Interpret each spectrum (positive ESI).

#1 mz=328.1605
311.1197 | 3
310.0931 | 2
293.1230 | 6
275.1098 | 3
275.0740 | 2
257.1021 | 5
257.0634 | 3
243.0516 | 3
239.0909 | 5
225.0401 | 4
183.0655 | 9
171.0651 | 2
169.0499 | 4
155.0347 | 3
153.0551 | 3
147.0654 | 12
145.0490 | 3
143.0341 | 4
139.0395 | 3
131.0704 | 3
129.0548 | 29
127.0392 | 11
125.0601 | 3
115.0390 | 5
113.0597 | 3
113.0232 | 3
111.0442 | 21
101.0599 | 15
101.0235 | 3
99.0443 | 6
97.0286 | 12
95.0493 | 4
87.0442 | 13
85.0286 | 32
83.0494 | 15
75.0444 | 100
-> Likely formula C12H22O9 ([M+NH4]+, ion C12H26NO9+). Retention time: 0.8 min.
Fragment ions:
  75.0444 C3H7O2+
  83.0494 C5H7O+
  85.0286 C4H5O2+
  87.0442 C4H7O2+
  97.0286 C5H5O2+
  99.0443 C5H7O2+
  101.0599 C5H9O2+
  111.0442 C6H7O2+
  115.0390 C5H7O3+
  127.0392 C6H7O3+
  129.0548 C6H9O3+
  143.0341 C6H7O4+
  147.0654 C6H11O4+
  169.0499 C8H9O4+
  183.0655 C9H11O4+
  239.0909 C12H15O5+ (H11NO4 lost)
  257.1021 C12H17O6+ (H9NO3 lost)
  293.1230 C12H21O8+ (H2O + NH3 lost)

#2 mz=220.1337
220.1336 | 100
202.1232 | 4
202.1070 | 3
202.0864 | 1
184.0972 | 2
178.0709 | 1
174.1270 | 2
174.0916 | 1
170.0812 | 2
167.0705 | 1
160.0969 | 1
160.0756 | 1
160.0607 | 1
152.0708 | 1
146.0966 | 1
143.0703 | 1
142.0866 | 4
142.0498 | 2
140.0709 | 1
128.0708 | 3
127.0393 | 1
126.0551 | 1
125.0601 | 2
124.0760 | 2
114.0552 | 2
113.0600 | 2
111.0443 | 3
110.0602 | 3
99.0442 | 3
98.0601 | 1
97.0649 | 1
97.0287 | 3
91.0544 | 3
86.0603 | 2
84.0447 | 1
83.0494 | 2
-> The ion is C13H18NO2+. Retention time: 0.8 min.
Fragment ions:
  83.0494 C5H7O+
  84.0447 C4H6NO+
  86.0603 C4H8NO+
  91.0544 C7H7+
  97.0287 C5H5O2+
  97.0649 C6H9O+
  98.0601 C5H8NO+
  99.0442 C5H7O2+
  110.0602 C6H8NO+
  111.0443 C6H7O2+
  113.0600 C6H9O2+
  114.0552 C5H8NO2+
  124.0760 C7H10NO+ (C6H8O lost)
  125.0601 C7H9O2+ (C6H9N lost)
  126.0551 C6H8NO2+ (C7H10 lost)
  128.0708 C6H10NO2+ (C7H8 lost)
  140.0709 C7H10NO2+ (C6H8 lost)
  142.0866 C7H12NO2+ (C6H6 lost)
  146.0966 C10H12N+ (C3H6O2 lost)
  152.0708 C8H10NO2+ (C5H8 lost)
  160.0756 C10H10NO+ (C3H8O lost)
  174.0916 C11H12NO+ (C2H6O lost)
  174.1270 C12H16N+ (CH2O2 lost)
  202.1232 C13H16NO+ (H2O lost)
  220.1336 C13H18NO2+ (precursor)

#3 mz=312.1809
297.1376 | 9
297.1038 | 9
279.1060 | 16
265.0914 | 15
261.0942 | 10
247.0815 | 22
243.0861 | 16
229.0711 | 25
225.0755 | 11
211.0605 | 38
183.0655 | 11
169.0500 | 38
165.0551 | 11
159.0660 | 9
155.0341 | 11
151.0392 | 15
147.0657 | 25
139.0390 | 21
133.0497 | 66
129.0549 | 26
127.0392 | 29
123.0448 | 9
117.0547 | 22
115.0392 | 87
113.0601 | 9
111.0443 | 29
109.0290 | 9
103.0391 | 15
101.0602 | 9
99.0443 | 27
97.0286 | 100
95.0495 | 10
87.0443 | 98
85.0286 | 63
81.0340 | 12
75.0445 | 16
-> The ion is C16H26NO5+. Retention time: 0.8 min.
Fragment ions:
  75.0445 C3H7O2+
  81.0340 C5H5O+
  85.0286 C4H5O2+
  87.0443 C4H7O2+
  95.0495 C6H7O+
  97.0286 C5H5O2+
  99.0443 C5H7O2+
  101.0602 C5H9O2+
  103.0391 C4H7O3+
  109.0290 C6H5O2+
  111.0443 C6H7O2+
  113.0601 C6H9O2+
  115.0392 C5H7O3+
  117.0547 C5H9O3+
  123.0448 C7H7O2+
  127.0392 C6H7O3+
  129.0549 C6H9O3+
  133.0497 C5H9O4+
  139.0390 C7H7O3+
  147.0657 C6H11O4+
  151.0392 C8H7O3+
  155.0341 C7H7O4+
  159.0660 C7H11O4+
  165.0551 C9H9O3+
  169.0500 C8H9O4+
  183.0655 C9H11O4+
  211.0605 C10H11O5+
  225.0755 C11H13O5+ (C5H13N lost)

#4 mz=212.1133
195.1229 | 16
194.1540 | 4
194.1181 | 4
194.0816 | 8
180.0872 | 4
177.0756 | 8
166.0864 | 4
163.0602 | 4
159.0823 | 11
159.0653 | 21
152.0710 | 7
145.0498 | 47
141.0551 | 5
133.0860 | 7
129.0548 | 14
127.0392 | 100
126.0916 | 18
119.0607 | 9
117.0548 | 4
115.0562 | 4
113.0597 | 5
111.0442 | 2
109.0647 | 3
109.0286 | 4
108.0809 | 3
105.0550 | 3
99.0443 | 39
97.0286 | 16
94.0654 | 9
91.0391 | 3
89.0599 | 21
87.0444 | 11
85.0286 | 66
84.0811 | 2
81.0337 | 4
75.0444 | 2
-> Likely formula C7H14O6 ([M+NH4]+, ion C7H18NO6+). Retention time: 0.9 min.
Fragment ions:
  85.0286 C4H5O2+
  87.0444 C4H7O2+
  89.0599 C4H9O2+
  97.0286 C5H5O2+
  99.0443 C5H7O2+
  113.0597 C6H9O2+ (CH9NO4 lost)
  127.0392 C6H7O3+ (CH11NO3 lost)
  129.0548 C6H9O3+ (CH9NO3 lost)
  133.0860 C6H13O3+ (CH5NO3 lost)
  141.0551 C7H9O3+ (H9NO3 lost)
  145.0498 C6H9O4+ (CH9NO2 lost)
  159.0653 C7H11O4+ (2 H2O + NH3 lost)
  163.0602 C6H11O5+ (CH7NO lost)
  177.0756 C7H13O5+ (H2O + NH3 lost)

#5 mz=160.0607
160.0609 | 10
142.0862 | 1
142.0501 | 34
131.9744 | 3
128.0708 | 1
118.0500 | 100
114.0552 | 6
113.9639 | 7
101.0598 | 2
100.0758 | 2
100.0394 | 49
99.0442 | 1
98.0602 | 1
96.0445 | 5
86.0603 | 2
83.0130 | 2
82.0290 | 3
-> The ion is C6H10NO4+. Retention time: 0.9 min.
Fragment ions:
  96.0445 C5H6NO+ (CH2O2 + H2O lost)
  100.0394 C4H6NO2+ (C2H4O2 lost)
  114.0552 C5H8NO2+ (CH2O2 lost)
  118.0500 C4H8NO3+ (C2H2O lost)
  142.0501 C6H8NO3+ (H2O lost)
  160.0609 C6H10NO4+ (precursor)

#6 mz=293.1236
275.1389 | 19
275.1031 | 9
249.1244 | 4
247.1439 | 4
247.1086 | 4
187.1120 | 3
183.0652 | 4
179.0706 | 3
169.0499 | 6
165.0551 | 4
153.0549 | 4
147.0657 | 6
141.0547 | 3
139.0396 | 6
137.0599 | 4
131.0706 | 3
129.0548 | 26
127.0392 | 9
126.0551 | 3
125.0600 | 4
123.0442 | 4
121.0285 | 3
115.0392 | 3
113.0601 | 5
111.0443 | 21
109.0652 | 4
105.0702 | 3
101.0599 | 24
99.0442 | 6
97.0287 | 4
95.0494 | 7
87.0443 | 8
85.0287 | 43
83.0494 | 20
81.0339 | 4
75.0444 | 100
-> The ion is C12H21O8+. Retention time: 0.9 min.
Candidates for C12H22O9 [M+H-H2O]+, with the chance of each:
  alpha-Rha-(1->2)-Rha, CC1OC(OC2C(O)OC(C)C(O)C2O)C(O)C(O)C1O 6%
  alpha-Rhap-(1->3)-Rhap, CC1OC(OC2C(O)C(C)OC(O)C2O)C(O)C(O)C1O 5%
  not listed 89%
Fragment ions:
  75.0444 C3H7O2+
  83.0494 C5H7O+
  85.0287 C4H5O2+
  87.0443 C4H7O2+
  95.0494 C6H7O+
  99.0442 C5H7O2+
  101.0599 C5H9O2+
  111.0443 C6H7O2+
  113.0601 C6H9O2+
  125.0600 C7H9O2+
  127.0392 C6H7O3+
  129.0548 C6H9O3+
  137.0599 C8H9O2+
  139.0396 C7H7O3+
  147.0657 C6H11O4+
  183.0652 C9H11O4+

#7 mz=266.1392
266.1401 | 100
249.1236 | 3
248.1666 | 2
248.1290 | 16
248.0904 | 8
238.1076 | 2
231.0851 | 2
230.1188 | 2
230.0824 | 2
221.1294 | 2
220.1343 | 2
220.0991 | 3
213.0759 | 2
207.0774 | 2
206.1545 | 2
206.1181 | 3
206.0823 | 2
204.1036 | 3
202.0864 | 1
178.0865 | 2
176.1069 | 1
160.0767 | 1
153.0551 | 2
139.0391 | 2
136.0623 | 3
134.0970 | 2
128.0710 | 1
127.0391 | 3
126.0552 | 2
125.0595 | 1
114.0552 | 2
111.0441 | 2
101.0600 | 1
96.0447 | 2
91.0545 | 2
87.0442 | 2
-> The ion is C14H20NO4+. Retention time: 1.0 min.
Fragment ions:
  87.0442 C4H7O2+
  91.0545 C7H7+
  96.0447 C5H6NO+
  101.0600 C5H9O2+
  111.0441 C6H7O2+
  114.0552 C5H8NO2+
  125.0595 C7H9O2+
  126.0552 C6H8NO2+
  127.0391 C6H7O3+
  128.0710 C6H10NO2+
  134.0970 C9H12N+
  139.0391 C7H7O3+
  153.0551 C8H9O3+
  160.0767 C10H10NO+
  176.1069 C11H14NO+ (C3H6O3 lost)
  178.0865 C10H12NO2+ (C4H8O2 lost)
  202.0864 C12H12NO2+ (C2H8O2 lost)
  206.0823 C11H12NO3+ (C3H8O lost)
  206.1181 C12H16NO2+ (C2H4O2 lost)
  220.1343 C13H18NO2+ (CH2O2 lost)
  230.1188 C14H16NO2+ (2 H2O lost)
  238.1076 C12H16NO4+ (C2H4 lost)
  248.1290 C14H18NO3+ (H2O lost)
  266.1401 C14H20NO4+ (precursor)

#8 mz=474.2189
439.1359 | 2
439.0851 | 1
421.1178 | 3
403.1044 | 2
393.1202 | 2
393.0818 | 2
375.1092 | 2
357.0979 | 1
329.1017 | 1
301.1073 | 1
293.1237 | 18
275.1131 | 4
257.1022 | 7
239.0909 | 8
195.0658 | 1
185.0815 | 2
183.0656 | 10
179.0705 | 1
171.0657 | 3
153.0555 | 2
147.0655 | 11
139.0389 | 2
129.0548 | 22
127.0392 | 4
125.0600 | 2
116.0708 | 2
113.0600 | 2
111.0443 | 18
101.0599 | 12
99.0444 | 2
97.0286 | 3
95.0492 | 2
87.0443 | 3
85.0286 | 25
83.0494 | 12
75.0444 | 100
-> Likely formula C18H32O13 ([M+NH4]+, ion C18H36NO13+). Retention time: 1.1 min.
Fragment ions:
  75.0444 C3H7O2+
  83.0494 C5H7O+
  85.0286 C4H5O2+
  101.0599 C5H9O2+
  111.0443 C6H7O2+
  127.0392 C6H7O3+
  129.0548 C6H9O3+
  147.0655 C6H11O4+
  183.0656 C9H11O4+
  239.0909 C12H15O5+
  257.1022 C12H17O6+
  293.1237 C12H21O8+

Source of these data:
Source given for the study: environmental samples
Acquired on: Q Exactive
Study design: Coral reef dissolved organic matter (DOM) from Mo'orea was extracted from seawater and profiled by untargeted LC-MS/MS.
Setting: coral reef, Mo'orea
Method: Q Exactive LC-MS/MS, PPL extract
Material: seawater DOM (PPL extract)
Title: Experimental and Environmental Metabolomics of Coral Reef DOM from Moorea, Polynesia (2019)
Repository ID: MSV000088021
